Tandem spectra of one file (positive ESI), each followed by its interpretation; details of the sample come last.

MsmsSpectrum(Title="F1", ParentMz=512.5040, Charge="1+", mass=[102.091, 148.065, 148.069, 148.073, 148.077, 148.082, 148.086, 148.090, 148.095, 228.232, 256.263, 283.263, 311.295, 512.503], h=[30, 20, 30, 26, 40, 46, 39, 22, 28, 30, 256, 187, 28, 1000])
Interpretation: The ion is C32H66NO3+. Confidence 0.93. Retention time: 15.0 min.
Peak formulas, by exact mass: m/z 512.503 C32H66NO3+ (precursor); m/z 311.295 C20H39O2+; m/z 283.263 C18H35O2+; m/z 256.263 C16H34NO+; m/z 228.232 C14H30NO+; m/z 102.091 C5H12NO+

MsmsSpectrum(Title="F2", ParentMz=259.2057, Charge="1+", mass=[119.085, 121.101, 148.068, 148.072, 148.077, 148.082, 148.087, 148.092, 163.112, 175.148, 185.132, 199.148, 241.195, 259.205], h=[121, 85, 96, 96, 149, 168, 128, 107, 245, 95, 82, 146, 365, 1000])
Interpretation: The ion is C18H27O+. Confidence 1.00. Retention time: 15.1 min.
Peak formulas, by exact mass: m/z 259.205 C18H27O+ (precursor); m/z 241.195 C18H25+ (H2O lost); m/z 199.148 C15H19+ (C3H8O lost); m/z 185.132 C14H17+ (C4H10O lost); m/z 175.148 C13H19+ (C5H8O lost); m/z 163.112 C11H15O+ (C7H12 lost); m/z 121.101 C9H13+; m/z 119.085 C9H11+

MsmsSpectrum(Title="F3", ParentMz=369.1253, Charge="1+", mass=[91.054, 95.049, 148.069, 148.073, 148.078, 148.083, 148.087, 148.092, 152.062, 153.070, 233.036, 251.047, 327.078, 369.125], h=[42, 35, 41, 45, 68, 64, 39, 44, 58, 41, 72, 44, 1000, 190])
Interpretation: Likely formula C21H21O4P ([M+H]+, ion C21H22O4P+). Confidence 0.97. Retention time: 15.1 min.
Peak formulas, by exact mass: m/z 369.125 C21H22O4P+ (precursor); m/z 327.078 C18H16O4P+ (C3H6 lost); m/z 251.047 C12H12O4P+; m/z 233.036 C12H10O3P+; m/z 153.070 C12H9+; m/z 91.054 C7H7+

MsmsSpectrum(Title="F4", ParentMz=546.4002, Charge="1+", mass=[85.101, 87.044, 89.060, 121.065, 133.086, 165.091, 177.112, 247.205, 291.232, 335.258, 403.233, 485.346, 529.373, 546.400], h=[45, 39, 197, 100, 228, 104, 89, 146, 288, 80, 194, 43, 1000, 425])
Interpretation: Likely formula C29H52O8 ([M+NH4]+, ion C29H56NO8+). Confidence 0.98. Retention time: 15.2 min.
Chance of each structure for C29H52O8 [M+NH4]+: 0.31 CCCCCCC(C)(C)c1ccc(OCCOCCOCCOCCOCCOCCOCCO)cc1; 0.15 CCCCCCCCCc1ccc(OCCOCCOCCOCCOCCOCCOCCO)cc1; 0.05 CCC(C)CCC(CC)c1ccc(OCCOCCOCCOCCOCCOCCOCCO)cc1; 0.04 CC(C)CCCCCCc1ccc(OCCOCCOCCOCCOCCOCCOCCO)cc1; 0.45 something else
Peak formulas, by exact mass: m/z 546.400 C29H56NO8+ (precursor); m/z 529.373 C29H53O8+ (NH3 lost); m/z 485.346 C27H49O7+ (C2H7NO lost); m/z 403.233 C20H35O8+; m/z 291.232 C19H31O2+; m/z 247.205 C17H27O+; m/z 165.091 C10H13O2+; m/z 121.065 C8H9O+; m/z 85.101 C6H13+

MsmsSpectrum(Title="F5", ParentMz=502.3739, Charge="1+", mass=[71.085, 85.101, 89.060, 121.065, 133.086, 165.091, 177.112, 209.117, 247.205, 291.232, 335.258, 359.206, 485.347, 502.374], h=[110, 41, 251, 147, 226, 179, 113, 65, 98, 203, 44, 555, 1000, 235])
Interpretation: Likely formula C27H48O7 ([M+NH4]+, ion C27H52NO7+). Confidence 0.90. Retention time: 15.2 min.
Chance of each structure for C27H48O7 [M+NH4]+: 0.13 CCCCCCC(C)(C)c1ccc(OCCOCCOCCOCCOCCOCCO)cc1; 0.12 CCCCCCCCCc1ccc(OCCOCCOCCOCCOCCOCCO)cc1; 0.75 something else
Peak formulas, by exact mass: m/z 502.374 C27H52NO7+ (precursor); m/z 485.347 C27H49O7+ (NH3 lost); m/z 359.206 C18H31O7+; m/z 247.205 C17H27O+; m/z 209.117 C12H17O3+; m/z 165.091 C10H13O2+; m/z 121.065 C8H9O+; m/z 85.101 C6H13+; m/z 71.085 C5H11+

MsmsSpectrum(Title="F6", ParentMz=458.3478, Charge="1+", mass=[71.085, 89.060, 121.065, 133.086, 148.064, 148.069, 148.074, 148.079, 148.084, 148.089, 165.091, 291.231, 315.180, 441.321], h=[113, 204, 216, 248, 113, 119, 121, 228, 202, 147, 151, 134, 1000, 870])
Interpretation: Likely formula C25H44O6 ([M+NH4]+, ion C25H48NO6+). Confidence 0.94. Retention time: 15.2 min.
Chance of each structure for C25H44O6 [M+NH4]+: 0.50 CCCCCCC(C)(C)c1ccc(OCCOCCOCCOCCOCCO)cc1; 0.06 CCCCCCCCCc1ccc(OCCOCCOCCOCCOCCO)cc1; 0.04 CCC(C)CCC(CC)c1ccc(OCCOCCOCCOCCOCCO)cc1; 0.04 CCCCCC(C)(CC)c1ccc(OCCOCCOCCOCCOCCO)cc1; 0.36 something else
Peak formulas, by exact mass: m/z 441.321 C25H45O6+ (NH3 lost); m/z 315.180 C16H27O6+; m/z 165.091 C10H13O2+; m/z 121.065 C8H9O+; m/z 71.085 C5H11+

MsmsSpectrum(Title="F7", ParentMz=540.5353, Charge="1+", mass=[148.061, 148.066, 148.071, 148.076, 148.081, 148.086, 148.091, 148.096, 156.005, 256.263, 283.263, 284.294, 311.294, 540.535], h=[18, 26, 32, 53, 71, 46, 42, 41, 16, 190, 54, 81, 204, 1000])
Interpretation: The ion is C34H70NO3+. Confidence 0.91. Retention time: 15.2 min.
Peak formulas, by exact mass: m/z 540.535 C34H70NO3+ (precursor); m/z 311.294 C20H39O2+; m/z 284.294 C18H38NO+; m/z 283.263 C18H35O2+; m/z 256.263 C16H34NO+

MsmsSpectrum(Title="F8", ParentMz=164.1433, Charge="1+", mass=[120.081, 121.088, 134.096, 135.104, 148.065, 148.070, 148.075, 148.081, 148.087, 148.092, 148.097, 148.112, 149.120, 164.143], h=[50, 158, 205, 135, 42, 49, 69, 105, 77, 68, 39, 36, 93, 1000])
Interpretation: The ion is C11H18N+. Confidence 1.00. Retention time: 15.9 min.
Chance of each structure for C11H18N [M]+: 0.07 (2-ethylphenyl)-trimethylazanium, CCc1ccccc1[N+](C)(C)C; 0.06 diethyl-methyl-phenylazanium, CC[N+](C)(CC)c1ccccc1; 0.04 ethyl-dimethyl-(2-methylphenyl)azanium, CC[N+](C)(C)c1ccccc1C; 0.03 ethyl-dimethyl-(4-methylphenyl)azanium, CC[N+](C)(C)c1ccc(C)cc1; 0.80 something else
Peak formulas, by exact mass: m/z 164.143 C11H18N+ (precursor); m/z 149.120 C10H15N+•; m/z 148.112 C10H14N+ (CH4 lost); m/z 135.104 C9H13N+•; m/z 134.096 C9H12N+ (C2H6 lost); m/z 121.088 C8H11N+•; m/z 120.081 C8H10N+ (C3H8 lost)

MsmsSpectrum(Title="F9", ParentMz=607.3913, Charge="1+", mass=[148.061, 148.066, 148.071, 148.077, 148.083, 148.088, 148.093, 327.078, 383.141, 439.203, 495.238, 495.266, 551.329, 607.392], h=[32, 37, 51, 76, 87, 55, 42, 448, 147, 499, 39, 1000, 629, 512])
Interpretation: Likely formula C38H55O4P ([M+H]+, ion C38H56O4P+). Confidence 0.93. Retention time: 16.4 min.
Chance of each structure for C38H55O4P [M+H]+: 0.15 CC(C)(C)c1ccc(OP(=O)(Oc2ccc(C(C)(C)C)cc2C(C)(C)C)Oc2ccc(C(C)(C)C)cc2C(C)(C)C)cc1 (in silico); 0.14 (2-tert-butylphenyl) bis(2,4-ditert-butylphenyl) phosphate, CC(C)(C)c1ccc(OP(=O)(Oc2ccccc2C(C)(C)C)Oc2ccc(C(C)(C)C)cc2C(C)(C)C)c(C(C)(C)C)c1; 0.71 something else
Peak formulas, by exact mass: m/z 607.392 C38H56O4P+ (precursor); m/z 551.329 C34H48O4P+ (C4H8 lost); m/z 495.266 C30H40O4P+; m/z 439.203 C26H32O4P+; m/z 383.141 C22H24O4P+; m/z 327.078 C18H16O4P+

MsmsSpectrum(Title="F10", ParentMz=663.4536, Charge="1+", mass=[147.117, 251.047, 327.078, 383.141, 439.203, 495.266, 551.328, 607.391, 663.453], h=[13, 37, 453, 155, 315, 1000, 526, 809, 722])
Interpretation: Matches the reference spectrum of Tris(2,4-di-tert-butylphenyl)phosphate. Formula C42H63O4P, ion [M+H]+, structure CC(C)(C)c1ccc(OP(=O)(Oc2ccc(C(C)(C)C)cc2C(C)(C)C)Oc2ccc(C(C)(C)C)cc2C(C)(C)C)c(C(C)(C)C)c1. Retention time: 16.5 min.
Peak formulas, by exact mass: m/z 663.453 C42H64O4P+ (precursor); m/z 607.391 C38H56O4P+ (C4H8 lost); m/z 551.328 C34H48O4P+; m/z 495.266 C30H40O4P+; m/z 439.203 C26H32O4P+; m/z 383.141 C22H24O4P+

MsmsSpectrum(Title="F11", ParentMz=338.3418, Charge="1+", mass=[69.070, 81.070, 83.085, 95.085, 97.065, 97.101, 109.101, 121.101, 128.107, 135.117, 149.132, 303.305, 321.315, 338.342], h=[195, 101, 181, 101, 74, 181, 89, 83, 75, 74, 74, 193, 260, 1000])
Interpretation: Lipid FA 22:1 amide (C22H43NO, [M+H]+), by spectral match. Retention time: 16.7 min.
Peak formulas, by exact mass: m/z 338.342 C22H44NO+ (precursor); m/z 321.315 C22H41O+ (NH3 lost); m/z 303.305 C22H39+ (H2O + NH3 lost); m/z 149.132 C11H17+; m/z 135.117 C10H15+; m/z 128.107 C7H14NO+; m/z 121.101 C9H13+; m/z 109.101 C8H13+; m/z 97.101 C7H13+; m/z 97.065 C6H9O+; m/z 95.085 C7H11+; m/z 83.085 C6H11+; m/z 81.070 C6H9+; m/z 69.070 C5H9+

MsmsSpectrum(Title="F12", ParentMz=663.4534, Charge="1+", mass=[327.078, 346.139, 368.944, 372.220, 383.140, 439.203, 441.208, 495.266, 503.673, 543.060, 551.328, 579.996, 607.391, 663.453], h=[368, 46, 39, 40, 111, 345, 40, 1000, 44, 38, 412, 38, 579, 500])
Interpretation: C42H63O4P, [M+H]+: Tris(2,4-di-tert-butylphenyl)phosphate or an isomer (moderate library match). CC(C)(C)c1ccc(OP(=O)(Oc2ccc(C(C)(C)C)cc2C(C)(C)C)Oc2ccc(C(C)(C)C)cc2C(C)(C)C)c(C(C)(C)C)c1. Retention time: 17.7 min.
Peak formulas, by exact mass: m/z 663.453 C42H64O4P+ (precursor); m/z 607.391 C38H56O4P+ (C4H8 lost); m/z 551.328 C34H48O4P+; m/z 495.266 C30H40O4P+; m/z 439.203 C26H32O4P+; m/z 383.140 C22H24O4P+

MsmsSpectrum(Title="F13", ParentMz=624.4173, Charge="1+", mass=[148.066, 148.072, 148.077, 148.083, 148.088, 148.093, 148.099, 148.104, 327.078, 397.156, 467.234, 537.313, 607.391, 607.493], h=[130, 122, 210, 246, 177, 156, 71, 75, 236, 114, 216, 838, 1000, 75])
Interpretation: The ion is C38H59NO4P+. Another ion of the same compound would help confirm this. Confidence 0.92. Retention time: 18.8 min.
Peak formulas, by exact mass: m/z 607.391 C38H56O4P+ (NH3 lost); m/z 537.313 C33H46O4P+ (C5H13N lost); m/z 467.234 C28H36O4P+; m/z 397.156 C23H26O4P+; m/z 327.078 C18H16O4P+

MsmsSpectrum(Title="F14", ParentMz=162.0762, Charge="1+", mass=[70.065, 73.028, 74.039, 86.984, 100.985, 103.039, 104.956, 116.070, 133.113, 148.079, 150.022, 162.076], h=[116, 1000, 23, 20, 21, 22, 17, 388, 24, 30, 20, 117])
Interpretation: The ion is C6H12NO4+. Confidence 0.99. Retention time: 19.0 min.
Peak formulas, by exact mass: m/z 162.076 C6H12NO4+ (precursor); m/z 116.070 C5H10NO2+ (CH2O2 lost); m/z 73.028 C3H5O2+ (C3H7NO2 lost); m/z 70.065 C4H8N+ (C2H4O4 lost)

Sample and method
Sample origin: Escherichia coli
Acquired on: Orbitrap Fusion Lumos
Preparation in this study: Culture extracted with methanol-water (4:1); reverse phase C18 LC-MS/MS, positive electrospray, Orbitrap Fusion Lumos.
Run details: strain: BL21(DE3); bile acid set: unconjugated (CD); treatment: untreated; extract: methanol-water (4:1); method: C18 reverse phase, positive ESI, Orbitrap Fusion Lumos; genotype: expressing Bifidobacterium bile salt hydrolase; material: bacterial culture
Study: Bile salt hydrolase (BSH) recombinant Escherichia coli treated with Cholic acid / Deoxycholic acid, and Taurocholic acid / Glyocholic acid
